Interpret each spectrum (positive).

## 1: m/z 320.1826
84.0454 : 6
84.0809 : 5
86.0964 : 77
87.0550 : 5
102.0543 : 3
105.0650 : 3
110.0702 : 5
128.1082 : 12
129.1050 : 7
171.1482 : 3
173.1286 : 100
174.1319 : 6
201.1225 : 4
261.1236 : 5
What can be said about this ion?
Ion C13H26N3O6+, likely [M+H]+ of C13H25N3O6; structure open. RT 62 s.
Candidates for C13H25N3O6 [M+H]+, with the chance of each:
- Ser-Ile-Thr, CCC(C)C(NC(=O)C(N)CO)C(=O)NC(C(=O)O)C(C)O, p=0.26
- Ser-Leu-Thr, CC(C)CC(NC(=O)C(N)CO)C(=O)NC(C(=O)O)C(C)O, p=0.11
- something else, p=0.63
Annotated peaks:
- m/z 84.0809 C5H10N+
- m/z 86.0964 C5H12N+
- m/z 87.0550 C3H7N2O+
- m/z 173.1286 C8H17N2O2+

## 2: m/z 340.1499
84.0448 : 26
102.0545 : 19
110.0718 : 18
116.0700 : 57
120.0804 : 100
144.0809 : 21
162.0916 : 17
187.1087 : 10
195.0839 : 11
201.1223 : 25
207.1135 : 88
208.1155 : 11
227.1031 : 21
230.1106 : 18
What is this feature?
Ion C15H22N3O6+, likely [M+H]+ of C15H21N3O6; structure open. RT 76 s.
Candidates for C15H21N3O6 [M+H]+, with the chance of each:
- Ser-Phe-Ser, NC(CO)C(=O)NC(Cc1ccccc1)C(=O)NC(CO)C(=O)O, p=0.21
- Phe-Ser-Ser, NC(Cc1ccccc1)C(=O)NC(CO)C(=O)NC(CO)C(=O)O, p=0.03
- something else, p=0.76
Annotated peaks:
- m/z 84.0448 C4H6NO+
- m/z 102.0545 C4H8NO2+
- m/z 110.0718 C5H8N3+
- m/z 116.0700 C5H10NO2+
- m/z 120.0804 C8H10N+
- m/z 144.0809 C10H10N+
- m/z 162.0916 C10H12NO+
- m/z 187.1087 C8H15N2O3+
- m/z 201.1223 C9H17N2O3+
- m/z 207.1135 C11H15N2O2+
- m/z 227.1031 C10H15N2O4+

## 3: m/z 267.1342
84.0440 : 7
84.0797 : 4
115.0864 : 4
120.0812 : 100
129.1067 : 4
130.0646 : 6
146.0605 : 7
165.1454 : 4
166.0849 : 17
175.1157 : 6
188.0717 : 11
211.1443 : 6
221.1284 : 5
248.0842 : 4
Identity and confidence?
Ion C13H19N2O4+, likely [M+H]+ of C13H18N2O4; structure open. RT 116 s.
Candidates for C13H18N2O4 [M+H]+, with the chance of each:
- H-Thr-Phe-OH, CC(O)C(N)C(=O)NC(Cc1ccccc1)C(=O)O, p=0.20
- NC(CCO)C(=O)NC(Cc1ccccc1)C(=O)O (in silico), p=0.03
- something else, p=0.77
Annotated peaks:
- m/z 84.0440 C4H6NO+
- m/z 115.0864 C5H11N2O+
- m/z 120.0812 C8H10N+
- m/z 130.0646 C9H8N+
- m/z 146.0605 C9H8NO+
- m/z 188.0717 C11H10NO2+ (loss of C2H9NO2)
- m/z 211.1443 C11H19N2O2+ (loss of C2O2)
- m/z 221.1284 C12H17N2O2+ (loss of CH2O2)

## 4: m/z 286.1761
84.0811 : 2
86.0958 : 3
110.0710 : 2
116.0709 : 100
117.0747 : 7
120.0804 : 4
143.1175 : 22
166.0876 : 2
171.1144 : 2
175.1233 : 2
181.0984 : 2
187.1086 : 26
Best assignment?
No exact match. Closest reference: Leucylproline, CC(C)CC(N)C(=O)N1CCCC1C(=O)O ([M+H]+ 229.1547), shifted by +57.0215 (+C2H3NO). Likely C13H23N3O4, observed as [M+H]+. Treat the relationship as a lead only. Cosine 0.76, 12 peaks. RT 64 s.
Annotated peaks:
- m/z 84.0811 C5H10N+
- m/z 86.0958 C5H12N+
- m/z 110.0710 C5H8N3+
- m/z 116.0709 C5H10NO2+
- m/z 120.0804 C8H10N+
- m/z 143.1175 C7H15N2O+
- m/z 187.1086 C8H15N2O3+ (loss of C5H9NO)

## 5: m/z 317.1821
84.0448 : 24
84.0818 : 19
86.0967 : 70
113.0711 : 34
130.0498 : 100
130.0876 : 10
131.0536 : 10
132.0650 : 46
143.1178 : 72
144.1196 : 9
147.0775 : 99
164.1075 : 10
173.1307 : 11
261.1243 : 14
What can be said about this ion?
Ion C13H25N4O5+, likely [M+H]+ of C13H24N4O5; structure open. RT 58 s.
Annotated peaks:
- m/z 84.0448 C4H6NO+
- m/z 84.0818 C5H10N+
- m/z 86.0967 C5H12N+
- m/z 113.0711 C5H9N2O+
- m/z 130.0498 C5H8NO3+
- m/z 132.0650 C5H10NO3+
- m/z 143.1178 C7H15N2O+
- m/z 164.1075 C10H14NO+

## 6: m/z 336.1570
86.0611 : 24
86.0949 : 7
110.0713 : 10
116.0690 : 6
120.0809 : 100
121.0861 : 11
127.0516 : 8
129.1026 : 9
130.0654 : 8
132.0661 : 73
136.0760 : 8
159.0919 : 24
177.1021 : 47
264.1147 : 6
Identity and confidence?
Ion C16H22N3O5+, likely [M+H]+ of C16H21N3O5; structure open. Likely class: Carboxylic acids and derivatives. RT 130 s.
Candidates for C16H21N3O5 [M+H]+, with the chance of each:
- NCC(=O)NC(Cc1ccccc1)C(=O)N1CC(O)CC1C(=O)O (in silico), p=0.20
- NC(Cc1ccccc1)C(=O)NCC(=O)N1CC(O)CC1C(=O)O (in silico), p=0.03
- something else, p=0.77
Annotated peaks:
- m/z 110.0713 C5H8N3+
- m/z 120.0809 C8H10N+
- m/z 129.1026 C6H13N2O+
- m/z 130.0654 C9H8N+
- m/z 132.0661 C5H10NO3+
- m/z 136.0760 C8H10NO+
- m/z 159.0919 C10H11N2+
- m/z 177.1021 C10H13N2O+

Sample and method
Sample origin: Parabacteroides
Acquired on: maXis
Preparation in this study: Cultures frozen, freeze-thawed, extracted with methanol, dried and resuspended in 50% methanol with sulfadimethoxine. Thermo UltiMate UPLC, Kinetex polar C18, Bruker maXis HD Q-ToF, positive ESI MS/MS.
Sample metadata: time: 72 h anaerobic incubation; medium: reinforced clostridial medium with bile salts; extract: methanol; method: polar C18 reverse phase, positive ESI, maXis Q-ToF; material: bacterial culture; strain: Parabacteroides sp. 31_2
Title: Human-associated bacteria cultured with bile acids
